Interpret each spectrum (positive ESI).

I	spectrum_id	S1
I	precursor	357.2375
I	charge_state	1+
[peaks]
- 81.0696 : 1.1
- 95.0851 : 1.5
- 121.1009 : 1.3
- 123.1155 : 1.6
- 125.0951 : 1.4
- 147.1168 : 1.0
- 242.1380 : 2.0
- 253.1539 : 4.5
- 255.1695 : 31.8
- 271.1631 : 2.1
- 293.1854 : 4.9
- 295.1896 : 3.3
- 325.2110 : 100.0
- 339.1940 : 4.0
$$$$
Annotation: The ion is C18H33N2O5+. Retention 8.3 min.
Assigned peaks: 253.1539 C13H21N2O3+; 255.1695 C13H23N2O3+; 293.1854 C16H25N2O3+; 325.2110 C17H29N2O4+

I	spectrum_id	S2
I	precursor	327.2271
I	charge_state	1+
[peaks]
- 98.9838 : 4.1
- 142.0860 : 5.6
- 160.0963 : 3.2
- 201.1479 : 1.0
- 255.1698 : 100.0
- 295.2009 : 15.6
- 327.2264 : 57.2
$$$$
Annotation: Likely formula C17H30N2O4 ([M+H]+, ion C17H31N2O4+). Retention 8.3 min.
Assigned peaks: 142.0860 C7H12NO2+; 255.1698 C13H23N2O3+; 295.2009 C16H27N2O3+; 327.2264 precursor

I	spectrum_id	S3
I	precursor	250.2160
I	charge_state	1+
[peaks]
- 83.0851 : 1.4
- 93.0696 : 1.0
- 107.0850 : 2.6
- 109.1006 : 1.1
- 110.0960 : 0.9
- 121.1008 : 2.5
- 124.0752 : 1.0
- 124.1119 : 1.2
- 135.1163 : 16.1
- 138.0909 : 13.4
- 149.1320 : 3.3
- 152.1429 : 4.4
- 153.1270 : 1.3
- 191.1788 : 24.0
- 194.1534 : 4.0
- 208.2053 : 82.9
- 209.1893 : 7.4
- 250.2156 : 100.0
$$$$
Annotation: The ion is C16H28NO+. Retention 8.4 min.
Assigned peaks: 135.1163 C10H15+; 138.0909 C8H12NO+; 149.1320 C11H17+; 152.1429 C10H18N+; 191.1788 C14H23+; 194.1534 C12H20NO+; 208.2053 C14H26N+; 209.1893 C14H25O+; 250.2156 precursor

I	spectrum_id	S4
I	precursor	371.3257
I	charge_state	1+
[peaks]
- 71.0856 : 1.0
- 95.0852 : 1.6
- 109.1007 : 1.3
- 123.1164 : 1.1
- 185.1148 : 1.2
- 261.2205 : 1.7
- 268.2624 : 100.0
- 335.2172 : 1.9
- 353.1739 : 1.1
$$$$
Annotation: The ion is C21H43N2O3+. Retention 8.5 min.
Assigned peaks: 268.2624 C17H34NO+

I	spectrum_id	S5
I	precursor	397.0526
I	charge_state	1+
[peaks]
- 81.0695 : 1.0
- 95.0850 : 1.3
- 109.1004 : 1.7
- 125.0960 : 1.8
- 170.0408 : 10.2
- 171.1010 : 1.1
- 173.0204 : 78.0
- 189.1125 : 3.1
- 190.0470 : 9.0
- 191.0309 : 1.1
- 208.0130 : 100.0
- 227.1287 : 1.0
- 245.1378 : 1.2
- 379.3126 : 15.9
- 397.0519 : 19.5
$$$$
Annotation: Fluopyram, O=C(NCCc1ncc(C(F)(F)F)cc1Cl)c1ccccc1C(F)(F)F; C16H11ClF6N2O, [M+H]+. No standard was run. Likely class: Benzene and substituted derivatives. Retention 8.7 min.
Assigned peaks: 170.0408 C8H6F2NO+; 173.0204 C8H4F3O+ (piece *C(=O)c1ccccc1C(F)(F)F); 190.0470 C8H7F3NO+ (piece *NC(=O)c1ccccc1C(F)(F)F); 208.0130 C8H6ClF3N+ (piece *CCc1ncc(C(F)(F)F)cc1Cl); 397.0519 precursor
Candidates for C16H11ClF6N2O [M+H]+, with the chance of each: Fluopyram, O=C(NCCc1ncc(C(F)(F)F)cc1Cl)c1ccccc1C(F)(F)F, p=94%; something else, p=6%

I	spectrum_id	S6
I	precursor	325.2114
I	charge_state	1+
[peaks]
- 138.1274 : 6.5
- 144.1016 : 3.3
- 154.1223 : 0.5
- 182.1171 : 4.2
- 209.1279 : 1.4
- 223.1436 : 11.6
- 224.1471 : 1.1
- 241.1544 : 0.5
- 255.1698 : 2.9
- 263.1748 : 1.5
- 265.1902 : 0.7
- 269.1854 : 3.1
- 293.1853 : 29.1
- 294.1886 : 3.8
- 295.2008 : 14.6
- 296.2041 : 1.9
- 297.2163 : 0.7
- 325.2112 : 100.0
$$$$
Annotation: The ion is C17H29N2O4+. Retention 8.8 min.
Assigned peaks: 138.1274 C9H16N+; 144.1016 C7H14NO2+; 182.1171 C10H16NO2+; 209.1279 C11H17N2O2+; 223.1436 C12H19N2O2+; 255.1698 C13H23N2O3+; 263.1748 C15H23N2O2+; 269.1854 C14H25N2O3+; 293.1853 C16H25N2O3+; 295.2008 C16H27N2O3+; 325.2112 precursor

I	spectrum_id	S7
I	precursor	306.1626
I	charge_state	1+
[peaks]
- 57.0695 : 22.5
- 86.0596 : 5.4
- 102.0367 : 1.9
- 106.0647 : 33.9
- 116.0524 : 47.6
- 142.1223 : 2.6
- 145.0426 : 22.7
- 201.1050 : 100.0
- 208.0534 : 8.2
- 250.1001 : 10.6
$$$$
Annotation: [M+H]+, C16H23N3OS, CC(C)N1C(=O)N(c2ccccc2)CSC1=NC(C)(C)C, buprofezin [level 2]. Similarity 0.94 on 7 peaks. Retention 8.8 min.
Assigned peaks: 57.0695 C4H9+ (piece *C(C)(C)C); 86.0596 C4H8NO+; 106.0647 C7H8N+; 116.0524 C5H10NS+; 145.0426 C5H9N2OS+; 201.1050 C9H17N2OS+; 250.1001 C12H16N3OS+ (piece *N=C1SCN(c2ccccc2)C(=O)N1C(C)C)

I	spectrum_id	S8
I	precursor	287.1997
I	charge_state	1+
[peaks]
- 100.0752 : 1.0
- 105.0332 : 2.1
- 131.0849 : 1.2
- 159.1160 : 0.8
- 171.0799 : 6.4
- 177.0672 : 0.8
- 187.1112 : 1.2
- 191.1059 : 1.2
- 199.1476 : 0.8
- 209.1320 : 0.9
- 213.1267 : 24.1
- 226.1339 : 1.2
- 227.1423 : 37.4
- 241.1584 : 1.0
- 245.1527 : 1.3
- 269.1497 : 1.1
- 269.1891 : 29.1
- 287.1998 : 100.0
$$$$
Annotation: The ion is C19H27O2+. Likely class: Prenol lipids. Retention 8.8 min.
Assigned peaks: 105.0332 C7H5O+; 171.0799 C12H11O+; 213.1267 C15H17O+; 227.1423 C16H19O+; 269.1891 C19H25O+; 287.1998 precursor

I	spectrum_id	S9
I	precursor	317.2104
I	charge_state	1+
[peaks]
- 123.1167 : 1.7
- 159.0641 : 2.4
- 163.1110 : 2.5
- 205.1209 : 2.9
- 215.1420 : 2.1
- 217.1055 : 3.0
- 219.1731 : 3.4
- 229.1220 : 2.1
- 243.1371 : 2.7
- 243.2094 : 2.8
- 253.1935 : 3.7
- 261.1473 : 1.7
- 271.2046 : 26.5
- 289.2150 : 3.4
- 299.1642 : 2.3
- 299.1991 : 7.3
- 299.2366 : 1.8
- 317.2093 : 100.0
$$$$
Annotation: The ion is C20H29O3+. Retention 9.0 min.
Assigned peaks: 123.1167 C9H15+; 163.1110 C11H15O+; 205.1209 C13H17O2+; 215.1420 C15H19O+; 219.1731 C15H23O+; 229.1220 C15H17O2+; 243.1371 C16H19O2+; 243.2094 C18H27+; 253.1935 C19H25+; 261.1473 C16H21O3+; 271.2046 C19H27O+; 289.2150 C19H29O2+; 299.1991 C20H27O2+; 317.2093 precursor

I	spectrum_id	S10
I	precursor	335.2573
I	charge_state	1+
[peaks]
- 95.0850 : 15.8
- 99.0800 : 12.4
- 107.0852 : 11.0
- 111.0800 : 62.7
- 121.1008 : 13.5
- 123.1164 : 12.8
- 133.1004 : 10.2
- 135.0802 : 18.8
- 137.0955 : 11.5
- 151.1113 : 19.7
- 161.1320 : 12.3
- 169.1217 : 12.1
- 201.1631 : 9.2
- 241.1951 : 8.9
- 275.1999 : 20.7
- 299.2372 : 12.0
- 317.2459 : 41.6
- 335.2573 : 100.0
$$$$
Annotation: Likely formula C21H34O3 ([M+H]+, ion C21H35O3+). Retention 9.1 min.
Assigned peaks: 95.0850 C7H11+; 99.0800 C6H11O+; 107.0852 C8H11+; 111.0800 C7H11O+; 121.1008 C9H13+; 123.1164 C9H15+; 133.1004 C10H13+; 135.0802 C9H11O+; 137.0955 C9H13O+; 151.1113 C10H15O+; 161.1320 C12H17+; 169.1217 C10H17O2+; 201.1631 C15H21+; 275.1999 C18H27O2+; 317.2459 C21H33O2+; 335.2573 precursor

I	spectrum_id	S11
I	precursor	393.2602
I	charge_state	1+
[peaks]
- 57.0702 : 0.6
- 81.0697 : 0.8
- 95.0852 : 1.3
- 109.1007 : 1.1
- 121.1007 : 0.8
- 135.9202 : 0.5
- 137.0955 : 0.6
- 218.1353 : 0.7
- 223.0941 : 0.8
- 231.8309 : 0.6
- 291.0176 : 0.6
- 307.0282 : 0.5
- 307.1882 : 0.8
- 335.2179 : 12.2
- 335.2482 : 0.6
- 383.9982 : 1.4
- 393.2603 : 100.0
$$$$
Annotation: Likely formula C21H38O5 ([M+Na]+, ion C21H38NaO5+). Retention 9.1 min.
Assigned peaks: 57.0702 C4H9+; 81.0697 C6H9+; 95.0852 C7H11+; 109.1007 C8H13+; 121.1007 C9H13+; 137.0955 C9H13O+; 223.0941 C10H16NaO4+; 335.2179 C18H32NaO4+; 393.2603 precursor
Candidates for C21H38O5 [M+Na]+, with the chance of each: CC(CCC(=O)CCC(C)C1OC(C)(C)OCC1C)C1COC(C)(C)O1, p=5%; CC1(C)OCC(CCCCCCCCCCC2OC(C)(C)OC2C=O)O1, p=4%; CCCCOC1CCC(C)(C2COC(C)(C)O2)OC1CCC(C)=CCO, p=3%; something else, p=88%

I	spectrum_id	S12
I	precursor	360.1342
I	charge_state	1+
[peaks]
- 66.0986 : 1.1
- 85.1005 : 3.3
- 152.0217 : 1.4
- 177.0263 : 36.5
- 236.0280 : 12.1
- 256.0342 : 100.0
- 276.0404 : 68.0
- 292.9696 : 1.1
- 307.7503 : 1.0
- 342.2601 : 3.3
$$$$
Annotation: [M+H]+, C16H20F3N3OS, CC(C)CC(C)c1sccc1NC(=O)c1cn(C)nc1C(F)(F)F, Penthiopyrad [level 2]. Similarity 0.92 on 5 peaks. Retention 9.2 min.
Assigned peaks: 85.1005 C6H13+ (piece *C(C)CC(C)C); 177.0263 C6H4F3N2O+ (piece *C(=O)c1cn(C)nc1C(F)(F)F); 256.0342 C10H8F2N3OS+; 276.0404 C10H9F3N3OS+ (piece *c1sccc1NC(=O)c1cn(C)nc1C(F)(F)F)

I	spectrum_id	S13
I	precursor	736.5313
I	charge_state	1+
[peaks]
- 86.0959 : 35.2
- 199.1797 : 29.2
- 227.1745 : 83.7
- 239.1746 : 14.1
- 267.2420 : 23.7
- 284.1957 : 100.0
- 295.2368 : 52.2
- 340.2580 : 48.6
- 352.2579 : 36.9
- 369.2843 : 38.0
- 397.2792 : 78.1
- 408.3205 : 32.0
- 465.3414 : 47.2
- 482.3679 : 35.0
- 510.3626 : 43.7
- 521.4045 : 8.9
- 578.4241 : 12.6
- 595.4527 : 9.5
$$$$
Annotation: Likely formula C38H69N7O7 ([M+H]+, ion C38H70N7O7+). Likely class: Carboxylic acids and derivatives. Retention 9.2 min.
Assigned peaks: 86.0959 C5H12N+; 199.1797 C11H23N2O+; 227.1745 C12H23N2O2+; 239.1746 C13H23N2O2+; 267.2420 C16H31N2O+; 284.1957 C14H26N3O3+; 295.2368 C17H31N2O2+; 340.2580 C18H34N3O3+; 352.2579 C19H34N3O3+; 369.2843 C19H37N4O3+; 397.2792 C20H37N4O4+; 408.3205 C23H42N3O3+; 465.3414 C25H45N4O4+; 482.3679 C25H48N5O4+; 510.3626 C26H48N5O5+; 521.4045 C29H53N4O4+; 578.4241 C31H56N5O5+

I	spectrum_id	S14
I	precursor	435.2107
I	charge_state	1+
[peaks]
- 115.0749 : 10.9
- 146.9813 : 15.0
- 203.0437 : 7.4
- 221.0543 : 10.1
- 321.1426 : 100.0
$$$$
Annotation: Likely formula C18H37O8P ([M+Na]+, ion C18H37NaO8P+). Likely class: Organic phosphoric acids and derivatives. Retention 9.2 min.
Assigned peaks: 115.0749 C6H11O2+; 146.9813 C2H5NaO4P+; 203.0437 C6H13NaO4P+; 221.0543 C6H15NaO5P+; 321.1426 C12H27NaO6P+
Candidates for C18H37O8P [M+Na]+, with the chance of each: bis(2-butoxyethyl) 2-(4-oxobutoxy)ethyl phosphate, CCCCOCCOP(=O)(OCCOCCCC)OCCOCCCC=O, p=11%; CCCCOCCOP(=O)(OCCOCCCC)OCCOC(=O)CCC (in silico), p=8%; CCCCOCCOP(=O)(OCCOCCCC)OCCOC(=O)C(C)C (in silico), p=3%; something else, p=78%

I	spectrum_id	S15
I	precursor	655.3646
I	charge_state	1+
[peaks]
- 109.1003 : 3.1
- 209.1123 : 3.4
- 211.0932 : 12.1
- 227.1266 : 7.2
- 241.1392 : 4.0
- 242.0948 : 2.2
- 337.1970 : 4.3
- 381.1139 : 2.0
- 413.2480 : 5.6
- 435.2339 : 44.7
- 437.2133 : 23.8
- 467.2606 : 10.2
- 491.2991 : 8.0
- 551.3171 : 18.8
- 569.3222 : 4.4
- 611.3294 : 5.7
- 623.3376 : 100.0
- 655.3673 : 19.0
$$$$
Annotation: Likely formula C32H56O12 ([M+Na]+, ion C32H56NaO12+). Retention 9.3 min.
Assigned peaks: 211.0932 C9H16NaO4+; 227.1266 C12H19O4+; 241.1392 C11H22NaO4+; 337.1970 C17H30NaO5+; 435.2339 C22H36NaO7+; 437.2133 C21H34NaO8+; 467.2606 C23H40NaO8+; 551.3171 C28H48NaO9+; 623.3376 C31H52NaO11+; 655.3673 precursor

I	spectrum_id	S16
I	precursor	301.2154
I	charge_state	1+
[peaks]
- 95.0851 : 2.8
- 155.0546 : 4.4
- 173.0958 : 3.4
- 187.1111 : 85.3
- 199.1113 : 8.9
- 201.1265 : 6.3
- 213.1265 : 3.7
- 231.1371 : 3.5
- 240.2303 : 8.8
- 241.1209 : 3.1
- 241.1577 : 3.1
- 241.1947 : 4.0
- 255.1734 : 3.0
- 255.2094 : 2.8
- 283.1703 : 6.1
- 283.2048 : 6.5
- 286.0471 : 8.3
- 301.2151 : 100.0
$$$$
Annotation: The ion is C20H29O2+. Retention 9.3 min.
Assigned peaks: 173.0958 C12H13O+; 187.1111 C13H15O+; 199.1113 C14H15O+; 201.1265 C14H17O+; 213.1265 C15H17O+; 231.1371 C15H19O2+; 241.1947 C18H25+; 283.2048 C20H27O+; 301.2151 precursor

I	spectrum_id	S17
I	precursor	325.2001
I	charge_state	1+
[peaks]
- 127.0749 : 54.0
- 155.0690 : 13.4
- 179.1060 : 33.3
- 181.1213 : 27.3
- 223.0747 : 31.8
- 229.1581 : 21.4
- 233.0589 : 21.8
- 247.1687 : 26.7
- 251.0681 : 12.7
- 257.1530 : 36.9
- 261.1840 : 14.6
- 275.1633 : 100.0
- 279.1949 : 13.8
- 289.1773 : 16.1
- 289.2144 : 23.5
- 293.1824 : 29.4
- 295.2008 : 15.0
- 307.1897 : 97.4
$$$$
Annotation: Likely formula C18H28O5 ([M+H]+, ion C18H29O5+). Retention 9.3 min.
Assigned peaks: 127.0749 C7H11O2+; 155.0690 C8H11O3+; 179.1060 C11H15O2+; 181.1213 C11H17O2+; 229.1581 C16H21O+; 247.1687 C16H23O2+; 257.1530 C17H21O2+; 261.1840 C17H25O2+; 275.1633 C17H23O3+; 279.1949 C17H27O3+; 307.1897 C18H27O4+

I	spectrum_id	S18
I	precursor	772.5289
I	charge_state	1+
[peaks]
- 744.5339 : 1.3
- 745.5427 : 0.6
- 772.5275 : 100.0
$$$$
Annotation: Likely formula C39H71N7O7 ([M+Na]+, ion C39H71N7NaO7+). Likely class: Carboxylic acids and derivatives. This ion alone may not settle the call. Retention 9.4 min.
Assigned peaks: 744.5339 C38H71N7NaO6+; 772.5275 precursor

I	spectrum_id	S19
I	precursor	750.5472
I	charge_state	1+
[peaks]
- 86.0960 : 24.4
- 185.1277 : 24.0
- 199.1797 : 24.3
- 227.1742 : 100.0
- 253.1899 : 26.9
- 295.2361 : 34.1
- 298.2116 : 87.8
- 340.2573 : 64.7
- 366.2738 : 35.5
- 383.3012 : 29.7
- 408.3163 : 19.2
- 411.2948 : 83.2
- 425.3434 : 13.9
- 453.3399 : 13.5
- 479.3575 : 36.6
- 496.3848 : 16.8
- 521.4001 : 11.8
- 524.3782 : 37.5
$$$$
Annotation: Likely formula C39H71N7O7 ([M+H]+, ion C39H72N7O7+). Retention 9.4 min.
Assigned peaks: 86.0960 C5H12N+; 185.1277 C9H17N2O2+; 199.1797 C11H23N2O+; 227.1742 C12H23N2O2+; 253.1899 C14H25N2O2+; 295.2361 C17H31N2O2+; 298.2116 C15H28N3O3+; 340.2573 C18H34N3O3+; 366.2738 C20H36N3O3+; 408.3163 C18H42N5O5+; 411.2948 C21H39N4O4+; 425.3434 C18H45N6O5+; 479.3575 C26H47N4O4+; 521.4001 C24H53N6O6+; 524.3782 C27H50N5O5+
Candidates for C39H71N7O7 [M+H]+, with the chance of each: CC(C)CC1NC(=O)C(C)NC(=O)C(CC(C)C)NC(=O)C(CC(C)C)NC(=O)C(CC(C)C)NC(=O)C(CC(C)C)NC(=O)C(CC(C)C)NC1=O (in silico), p=13%; something else, p=87%

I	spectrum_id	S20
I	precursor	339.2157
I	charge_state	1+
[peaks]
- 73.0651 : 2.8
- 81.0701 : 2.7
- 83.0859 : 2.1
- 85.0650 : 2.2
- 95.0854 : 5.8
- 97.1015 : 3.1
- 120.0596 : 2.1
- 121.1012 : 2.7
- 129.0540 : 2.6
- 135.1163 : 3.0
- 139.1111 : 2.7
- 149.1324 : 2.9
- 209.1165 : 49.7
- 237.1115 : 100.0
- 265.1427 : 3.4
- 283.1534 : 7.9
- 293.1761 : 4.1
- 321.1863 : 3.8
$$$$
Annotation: Likely formula C19H30O5 ([M+H]+, ion C19H31O5+). Retention 9.4 min.
Assigned peaks: 95.0854 C7H11+; 209.1165 C12H17O3+; 237.1115 C13H17O4+; 283.1534 C15H23O5+

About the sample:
Source given for the study: environmental samples
Mass spectrometer: LTQ Orbitrap Elite
Study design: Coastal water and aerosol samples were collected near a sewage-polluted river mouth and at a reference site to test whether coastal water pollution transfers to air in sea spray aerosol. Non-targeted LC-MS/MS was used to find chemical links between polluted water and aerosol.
Material: sea spray aerosol on filter
Data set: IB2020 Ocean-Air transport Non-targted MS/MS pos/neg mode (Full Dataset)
